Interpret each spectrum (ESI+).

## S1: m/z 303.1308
61.040 [3.6]
81.070 [2.5] [C6H9+]
95.086 [3.3] [C7H11+]
109.101 [1.4] [C8H13+]
119.085 [2.2] [C9H11+]
121.101 [2.6] [C9H13+]
127.039 [2.7] [C6H7O3+]
133.101 [1.4] [C10H13+]
144.081 [2.8] [C10H10N+]
145.101 [1.6] [C11H13+]
161.133 [2.1] [C12H17+]
165.091 [2.2] [C10H13O2+]
177.054 [1.4] [C10H9O3+]
179.107 [1.5] [C11H15O2+]
183.029 [4.2]
183.102 [5.9] [C10H15O3+]
203.143 [1.5]
215.116 [20.8] [C11H16N2NaO+]
216.100 [5.7] [C11H15NNaO2+]
221.153 [1.9]
225.112 [1.4] [C12H17O4+]
229.134 [3.1] [C14H17N2O+]
243.113 [1.9] [C14H15N2O2+]
257.128 [13.7]
258.112 [1.5]
261.121 [3.4] [C12H18N2NaO3+]
285.122 [3.2] [C14H18N2NaO3+]
303.131 [100.0] [precursor]
-> The ion is C14H20N2NaO4+. Likely class: Carboxylic acids and derivatives. Another ion of the same compound would help confirm this. RT 3.3 min.

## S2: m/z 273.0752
55.055 [6.4] [C4H7+]
61.040 [12.9]
81.070 [11.1]
84.044 [10.4]
85.029 [9.0] [C4H5O2+]
93.070 [8.1] [C7H9+]
95.086 [11.0]
105.070 [5.7] [C8H9+]
107.086 [5.5]
109.101 [10.5]
119.085 [5.7]
121.101 [5.1]
129.066 [13.1]
130.050 [32.1]
131.053 [9.5]
133.101 [7.8]
135.117 [5.9]
147.044 [53.5] [C9H7O2+]
147.076 [13.6]
151.112 [17.5]
153.018 [91.3] [C7H5O4+]
171.029 [22.3] [C7H7O5+]
173.132 [8.1]
179.107 [13.6]
191.107 [5.2]
209.154 [5.8]
219.139 [5.3]
273.075 [100.0] [precursor]
-> The ion is C15H13O5+. RT 3.3 min.
Possible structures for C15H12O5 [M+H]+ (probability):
- Naringenin chalcone, O=C(C=Cc1ccc(O)cc1)c1c(O)cc(O)cc1O 0.20
- naringenin, O=C1CC(c2ccc(O)cc2)Oc2cc(O)cc(O)c21 0.04
- 5,7,2'-trihydroxyflavanone, O=C1CC(c2ccccc2O)Oc2cc(O)cc(O)c21 0.03
- something else 0.73

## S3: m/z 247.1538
67.055 [4.1] [C5H7+]
81.070 [16.9] [C6H9+]
91.054 [10.5] [C7H7+]
93.070 [4.9] [C7H9+]
95.085 [3.5]
97.065 [5.1] [C6H9O+]
105.070 [11.2] [C8H9+]
107.085 [5.9] [C8H11+]
109.065 [3.3]
119.086 [12.5] [C9H11+]
121.101 [10.4] [C9H13+]
123.117 [18.2] [C9H15+]
133.101 [5.0] [C10H13+]
135.080 [4.5] [C9H11O+]
147.117 [77.0] [C11H15+]
148.120 [3.5]
157.101 [13.7] [C12H13+]
163.003 [4.2]
163.076 [3.4]
165.127 [36.0] [C11H17O+]
175.112 [23.2] [C12H15O+]
193.122 [14.8] [C12H17O2+]
211.133 [8.9] [C12H19O3+]
229.143 [100.0] [C12H21O4+]
230.147 [5.2]
-> Ion C12H23O5+, likely [M+H]+ of C12H22O5; structure open. RT 3.4 min.
Possible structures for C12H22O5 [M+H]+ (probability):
- 3-hydroxydodecanedioic acid, O=C(O)CCCCCCCCC(O)CC(=O)O 0.43
- 6-hydroxydodecanedioic acid, O=C(O)CCCCCC(O)CCCCC(=O)O 0.08
- 5-hydroxydodecanedioic acid, O=C(O)CCCCCCC(O)CCCC(=O)O 0.05
- something else 0.44

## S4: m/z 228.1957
73.029 [54.9] [C3H5O2+]
79.054 [3.1]
81.070 [11.5] [C6H9+]
85.029 [8.5] [C4H5O2+]
99.044 [6.7] [C5H7O2+]
107.086 [5.1] [C8H11+]
121.101 [3.7]
123.117 [4.2] [C9H15+]
125.096 [3.3]
147.117 [15.9] [C11H15+]
165.128 [7.2] [C11H17O+]
167.070 [6.6]
169.122 [100.0] [C10H17O2+]
170.126 [5.0]
175.112 [3.6]
228.196 [32.3] [precursor]
-> Ion C13H26NO2+, likely [M]+ of C13H26NO2; structure open. Likely class: Organonitrogen compounds. RT 3.4 min.

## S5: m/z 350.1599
85.029 [100.0] [C4H5O2+]
159.044 [16.5] [C10H7O2+]
177.055 [4.3] [C10H9O3+]
189.055 [62.0] [C11H9O3+]
190.058 [3.5]
207.065 [4.7] [C11H11O4+]
291.086 [47.4] [C15H15O6+]
292.089 [3.6]
350.160 [25.9] [precursor]
-> The ion is C18H24NO6+. RT 3.4 min.

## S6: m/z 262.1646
61.040 [3.0]
67.055 [3.3]
81.070 [8.0] [C6H9+]
93.070 [3.2]
107.049 [3.6]
107.085 [8.9] [C8H11+]
109.065 [3.0]
111.044 [5.4] [C6H7O2+]
119.086 [3.9]
121.101 [42.9] [C9H13+]
127.039 [8.2] [C6H7O3+]
129.055 [22.5] [C6H9O3+]
131.086 [10.7] [C10H11+]
145.101 [8.0] [C11H13+]
149.096 [31.1] [C10H13O+]
161.060 [5.3]
163.112 [8.8] [C11H15O+]
167.107 [69.8] [C10H15O2+]
168.110 [4.0]
173.096 [7.3] [C12H13O+]
185.117 [41.3] [C10H17O3+]
191.107 [27.4] [C12H15O2+]
203.107 [42.2]
209.117 [56.3] [C12H17O3+]
210.120 [3.6]
227.128 [100.0] [C12H19O4+]
228.131 [8.2]
245.138 [6.1] [C12H21O5+]
-> Ion C12H24NO5+, likely [M+NH4]+ of C12H20O5; structure open. RT 3.4 min.

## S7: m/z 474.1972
61.040 [30.0]
70.065 [4.0]
85.029 [3.8]
95.086 [3.4]
114.066 [4.9]
141.019 [4.0] [C6H5O4+]
145.101 [3.9]
161.060 [10.5] [C10H9O2+]
161.133 [4.1] [C12H17+]
167.070 [4.1] [C9H11O3+]
173.096 [3.0]
191.107 [30.1] [C12H15O2+]
192.110 [7.0]
201.164 [3.1]
203.072 [6.6]
203.107 [100.0] [C13H15O2+]
204.110 [4.2]
219.102 [4.3] [C13H15O3+]
245.117 [25.7] [C15H17O3+]
245.154 [3.9]
263.127 [62.0] [C15H19O4+]
264.131 [5.7]
297.204 [4.3]
298.141 [36.5] [C15H22O6+•]
299.144 [3.2]
-> Ion C21H32NO11+, likely [M+NH4]+ of C21H28O11; structure open. RT 3.4 min.

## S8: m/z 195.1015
67.055 [4.4] [C5H7+]
70.065 [4.8]
79.054 [9.1] [C6H7+]
81.070 [17.9] [C6H9+]
89.060 [8.9]
91.054 [5.8] [C7H7+]
93.070 [22.4] [C7H9+]
95.086 [14.2] [C7H11+]
103.054 [19.3] [C8H7+]
105.070 [7.5] [C8H9+]
107.049 [28.8] [C7H7O+]
107.086 [11.2] [C8H11+]
120.044 [6.6]
121.029 [4.8] [C7H5O2+]
121.065 [7.0] [C8H9O+]
131.049 [4.4] [C9H7O+]
133.101 [7.0] [C10H13+]
135.044 [14.2] [C8H7O2+]
135.080 [27.0] [C9H11O+]
135.117 [40.4]
138.055 [10.0]
139.039 [7.0] [C7H7O3+]
149.133 [12.3]
154.062 [100.0] [C8H10O3+•]
159.117 [5.8]
163.075 [47.0] [C10H11O2+]
177.128 [12.4]
195.101 [5.5] [precursor]
-> The ion is C11H15O3+. RT 3.4 min.

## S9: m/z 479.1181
153.018 [28.3] [C7H5O4+]
171.029 [16.0] [C7H7O5+]
177.055 [46.5] [C10H9O3+]
179.034 [10.1] [C9H7O4+]
303.086 [100.0] [C16H15O6+]
304.089 [7.0]
-> The ion is C22H23O12+. Likely class: Flavonoids. RT 3.4 min.

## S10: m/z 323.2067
59.050 [100.0] [C3H7O+]
103.075 [19.8] [C5H11O2+]
108.081 [6.1]
117.091 [4.3] [C6H13O2+]
131.070 [74.8] [C6H11O3+]
165.091 [3.4]
166.094 [3.3]
168.102 [9.1]
180.102 [5.2]
-> Ion C15H31O7+, likely [M+H]+ of C15H30O7; structure open. Likely class: Organooxygen compounds. RT 3.4 min.
Possible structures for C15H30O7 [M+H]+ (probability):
- CC(O)COC(C)COC(C)COC(C)COC(C)C(=O)O (in silico) 0.16
- CC(O)COC(C)COC(C)COC(C)COCCC(=O)O 0.03
- something else 0.81

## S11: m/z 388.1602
62.060 [9.7]
81.070 [10.1] [C6H9+]
85.028 [18.6] [C4H5O2+]
93.070 [8.1] [C7H9+]
95.085 [10.9] [C7H11+]
109.101 [8.3] [C8H13+]
114.066 [19.5]
119.085 [8.6] [C9H11+]
133.101 [12.4] [C10H13+]
135.080 [6.7] [C9H11O+]
135.117 [11.8] [C10H15+]
137.096 [7.6] [C9H13O+]
141.018 [9.2] [C6H5O4+]
147.117 [7.7] [C11H15+]
149.133 [9.1] [C11H17+]
154.062 [13.1] [C8H10O3+•]
163.075 [34.9] [C10H11O2+]
165.091 [15.7] [C10H13O2+]
166.094 [7.9]
175.148 [13.8] [C13H19+]
180.078 [10.3] [C10H12O3+•]
193.122 [9.6] [C12H17O2+]
193.159 [7.9] [C13H21O+]
195.102 [100.0] [C11H15O3+]
211.169 [27.8] [C13H23O2+]
212.173 [7.8]
334.237 [8.8]
352.249 [6.3]
-> Ion C17H26NO9+, likely [M+NH4]+ of C17H22O9; structure open. Likely class: Organooxygen compounds. RT 3.4 min.

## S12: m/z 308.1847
60.081 [3.4]
85.028 [100.0] [C4H5O2+]
123.044 [10.2] [C7H7O2+]
147.080 [24.4] [C10H11O+]
159.065 [8.2] [C7H11O4+]
165.091 [12.1] [C10H13O2+]
175.075 [5.8] [C11H11O2+]
249.112 [13.1] [C14H17O4+]
308.185 [39.5] [precursor]
-> The ion is C17H26NO4+. RT 3.5 min.

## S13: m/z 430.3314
57.070 [1.8] [C4H9+]
81.070 [1.0] [C6H9+]
85.028 [0.9] [C4H5O2+]
91.054 [0.6] [C7H7+]
93.070 [0.8] [C7H9+]
95.086 [0.8] [C7H11+]
98.096 [0.7] [C6H12N+]
105.070 [0.6] [C8H9+]
107.085 [0.7] [C8H11+]
109.101 [0.6] [C8H13+]
114.066 [0.8]
119.085 [0.6] [C9H11+]
137.060 [0.8] [C8H9O2+]
141.018 [1.6]
145.101 [1.8] [C11H13+]
159.117 [1.6] [C12H15+]
161.132 [0.7] [C12H17+]
163.075 [3.4] [C10H11O2+]
173.096 [1.0] [C12H13O+]
191.107 [12.0] [C12H15O2+]
192.111 [0.9]
201.164 [1.0] [C15H21+]
219.102 [3.2] [C13H15O3+]
219.138 [3.6] [C14H19O2+]
219.174 [0.6] [C15H23O+]
255.158 [1.4]
395.133 [0.6]
430.331 [100.0] [precursor]
-> The ion is C27H44NO3+. RT 3.5 min.

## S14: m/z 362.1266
81.070 [4.7] [C6H9+]
93.070 [3.4]
95.085 [5.1] [C7H11+]
97.065 [7.8] [C6H9O+]
99.044 [3.3]
109.065 [4.9] [C7H9O+]
109.101 [3.8]
127.075 [11.2] [C7H11O2+]
133.065 [4.0]
135.117 [3.0]
151.075 [87.3] [C9H11O2+]
152.079 [5.3]
159.117 [12.4] [C12H15+]
163.112 [3.3]
171.116 [3.1]
185.117 [6.6] [C10H17O3+]
217.123 [7.1] [C14H17O2+]
229.122 [12.7]
231.032 [100.0] [C9H11O5S+]
232.036 [5.7]
247.133 [31.5]
259.085 [3.6]
265.143 [10.0] [C15H21O4+]
299.096 [5.4] [C14H19O5S+]
327.089 [27.5] [C15H19O6S+]
345.100 [16.0] [C15H21O7S+]
-> Ion C15H24NO7S+, likely [M+NH4]+ of C15H20O7S; structure open. RT 3.6 min.
Possible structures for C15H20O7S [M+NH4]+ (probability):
- gamma-CEHC sulfate, Cc1c(OS(=O)(=O)O)cc2c(c1C)OC(C)(CCC(=O)O)CC2 0.49
- CC1(CCC(=O)O)CCc2cccc(CCOS(=O)(=O)O)c2O1 0.03
- something else 0.48

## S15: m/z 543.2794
81.070 [8.8] [C6H9+]
95.086 [8.0] [C7H11+]
121.101 [3.7]
133.101 [7.4] [C10H13+]
135.118 [5.1]
141.018 [21.5] [C6H5O4+]
145.101 [6.2] [C11H13+]
147.117 [6.3] [C11H15+]
149.133 [6.1] [C11H17+]
155.085 [3.5]
159.116 [6.1] [C12H15+]
161.096 [6.9] [C11H13O+]
183.117 [3.5]
213.127 [5.8] [C15H17O+]
253.194 [22.2] [C19H25+]
267.212 [3.7]
271.205 [34.6] [C19H27O+]
277.194 [8.0] [C21H25+]
283.206 [11.6] [C20H27O+]
295.205 [36.8] [C21H27O+]
296.208 [6.3]
297.220 [5.7] [C21H29O+]
301.215 [17.7] [C20H29O2+]
313.216 [63.3] [C21H29O2+]
314.219 [11.1]
331.227 [100.0] [C21H31O3+]
332.229 [13.2]
349.237 [9.9] [C21H33O4+]
-> Ion C27H43O11+, likely [M+H]+ of C27H42O11; structure open. Likely class: Steroids and steroid derivatives. RT 3.6 min.
Possible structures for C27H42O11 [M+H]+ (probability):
- CC12CCC(OC3OC(C(=O)O)C(O)C(O)C3O)CC1CCC1C2C(=O)CC2(C)C1CCC2(O)C(O)CO 0.16
- Cortolone-3-glucuronide, CC12CC(OC3OC(C(=O)O)C(O)C(O)C3O)CCC1CCC1C2C(=O)CC2(C)C1CCC2(O)C(O)CO 0.07
- CC12CCC(O)CC1CCC1C2C(O)CC2(C)C1CCC2(O)C(=O)COC1OC(C(=O)O)C(O)C(O)C1O 0.04
- something else 0.73

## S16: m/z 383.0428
69.070 [3.6]
85.028 [4.2] [C4H5O2+]
107.086 [3.0]
135.117 [8.4]
137.059 [4.3] [C8H9O2+]
141.018 [3.3]
145.028 [3.7]
153.018 [70.9] [C7H5O4+]
153.127 [14.5]
154.021 [4.5]
163.039 [5.3] [C9H7O3+]
171.029 [41.2] [C7H7O5+]
171.138 [13.7]
177.055 [91.0] [C10H9O3+]
178.058 [6.3]
179.034 [17.1] [C9H7O4+]
201.054 [3.4]
215.143 [6.8]
285.074 [3.3]
303.085 [100.0] [C16H15O6+]
304.089 [8.3]
383.043 [13.8] [precursor]
-> Ion C16H15O9S+, likely [M+H]+ of C16H14O9S; structure open. RT 3.6 min.
Possible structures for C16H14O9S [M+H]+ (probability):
- hesperetin 3'-O-sulfate, COc1ccc(C2CC(=O)c3c(O)cc(O)cc3O2)cc1OS(=O)(=O)O 0.08
- Hesperetin 5-sulfate, COc1ccc(C2CC(=O)c3c(cc(O)cc3OS(=O)(=O)O)O2)cc1O 0.03
- COc1ccc(C=CC(=O)c2c(O)cc(O)cc2O)cc1OS(=O)(=O)O 0.03
- something else 0.86

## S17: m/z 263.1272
149.060 [4.8] [C9H9O2+]
151.075 [3.6]
161.060 [11.2] [C10H9O2+]
175.112 [3.0]
189.091 [4.9] [C12H13O2+]
191.070 [5.2] [C11H11O3+]
203.106 [100.0] [C13H15O2+]
204.110 [7.2]
217.122 [9.6] [C14H17O2+]
227.107 [4.9] [C15H15O2+]
245.117 [13.2] [C15H17O3+]
263.127 [5.5] [precursor]
-> The ion is C15H19O4+. RT 3.6 min.

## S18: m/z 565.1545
359.076 [19.2] [C18H15O8+]
374.099 [8.6]
389.123 [100.0] [C20H21O8+]
389.229 [56.4]
390.126 [8.8]
390.232 [3.5]
-> Ion C26H29O14+, likely [M+H]+ of C26H28O14; structure open. Likely class: Flavonoids. RT 3.7 min.

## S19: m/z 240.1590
69.070 [4.2] [C5H9+]
85.028 [11.5] [C4H5O2+]
85.101 [4.3] [C6H13+]
95.086 [3.4]
105.070 [6.0] [C8H9+]
107.049 [6.1] [C7H7O+]
113.096 [3.3]
117.070 [5.1] [C9H9+]
119.085 [7.3] [C9H11+]
133.064 [4.5]
147.081 [3.0]
159.117 [42.1] [C12H15+]
161.060 [5.9]
163.075 [57.3] [C10H11O2+]
177.091 [7.9] [C11H13O2+]
198.111 [4.2]
205.122 [100.0] [C13H17O2+]
206.125 [4.3]
222.149 [5.1] [C13H20NO2+]
240.159 [5.6] [precursor]
-> The ion is C13H22NO3+. Likely class: Phenylpropanoic acids. RT 3.7 min.

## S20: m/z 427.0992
81.070 [5.5] [C6H9+]
85.028 [7.2] [C4H5O2+]
95.049 [5.1] [C6H7O+]
95.085 [5.9] [C7H11+]
107.085 [7.1] [C8H11+]
109.101 [5.0] [C8H13+]
121.101 [5.3] [C9H13+]
149.132 [8.9]
163.112 [5.7] [C11H15O+]
168.138 [14.7]
179.070 [5.9] [C10H11O3+]
181.010 [5.1] [C6H6NaO5+]
197.154 [5.2]
199.021 [15.5] [C6H8NaO6+]
233.190 [19.9]
251.068 [100.0] [C14H12NaO3+]
251.123 [14.5]
251.161 [4.5]
251.200 [20.9]
252.070 [5.1]
269.105 [8.0]
287.115 [17.6]
427.100 [15.6] [precursor]
-> Ion C20H20NaO9+, likely [M+Na]+ of C20H20O9; structure open. RT 3.7 min.
Possible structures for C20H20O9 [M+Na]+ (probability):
- Resveratrol-3-O-glucuronide, O=C(O)C1OC(Oc2cc(O)cc(C=Cc3ccc(O)cc3)c2)C(O)C(O)C1O 0.14
- Resveratrol 4'-O-glucuronide, O=C(O)C1OC(Oc2ccc(C=Cc3cc(O)cc(O)c3)cc2)C(O)C(O)C1O 0.07
- something else 0.79

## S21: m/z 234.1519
55.055 [23.6] [C4H7+]
61.011 [20.1] [C2H5S+]
67.055 [13.9] [C5H7+]
69.070 [20.9] [C5H9+]
81.070 [38.9] [C6H9+]
83.049 [12.1] [C5H7O+]
91.054 [15.9] [C7H7+]
93.070 [23.5] [C7H9+]
95.085 [15.3] [C7H11+]
97.065 [11.1] [C6H9O+]
97.101 [19.2] [C7H13+]
101.060 [14.0] [C5H9O2+]
105.070 [16.7] [C8H9+]
107.085 [14.1] [C8H11+]
109.101 [30.9] [C8H13+]
111.117 [9.6] [C8H15+]
121.101 [34.5] [C9H13+]
131.085 [28.0]
133.101 [22.4] [C10H13+]
139.112 [100.0] [C9H15O+]
145.101 [17.2]
157.122 [22.8] [C9H17O2+]
159.117 [9.3]
173.096 [15.0]
187.148 [28.5]
215.109 [14.8]
215.143 [20.9]
217.126 [85.5] [C11H21O2S+]
-> Best ion formula, uncertain: C11H24NO2S+. RT 3.7 min.

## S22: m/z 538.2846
67.054 [8.4] [C5H7+]
81.070 [14.0] [C6H9+]
93.070 [9.3] [C7H9+]
95.085 [8.6] [C7H11+]
97.101 [13.5] [C7H13+]
107.085 [11.7] [C8H11+]
119.085 [9.6] [C9H11+]
121.101 [51.8] [C9H13+]
125.096 [27.4] [C8H13O+]
131.085 [9.3] [C10H11+]
139.112 [30.6] [C9H15O+]
141.018 [34.9] [C6H5O4+]
159.029 [9.3] [C6H7O5+]
163.075 [9.2] [C10H11O2+]
175.112 [10.1] [C12H15O+]
177.091 [14.9] [C11H13O2+]
185.117 [12.6] [C10H17O3+]
189.112 [21.2] [C9H17O4+]
193.122 [14.0] [C12H17O2+]
203.127 [53.6] [C10H19O4+]
211.133 [35.0] [C12H19O3+]
255.174 [11.7] [C18H23O+]
263.200 [8.1] [C17H27O2+]
273.184 [62.3] [C18H25O2+]
291.195 [100.0] [C18H27O3+]
309.205 [98.9] [C18H29O4+]
327.217 [17.2] [C18H31O5+]
345.230 [8.7]
-> Ion C24H44NO12+, likely [M+NH4]+ of C24H40O12; structure open. RT 3.7 min.

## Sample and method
Species: Homo sapiens
Acquired on: Q Exactive
Preparation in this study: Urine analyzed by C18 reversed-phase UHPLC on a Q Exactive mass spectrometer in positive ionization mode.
Method: C18 RP-UHPLC positive mode, Q Exactive
Material: urine
Clinical group: healthy
Project: SEED Grants - - Urine
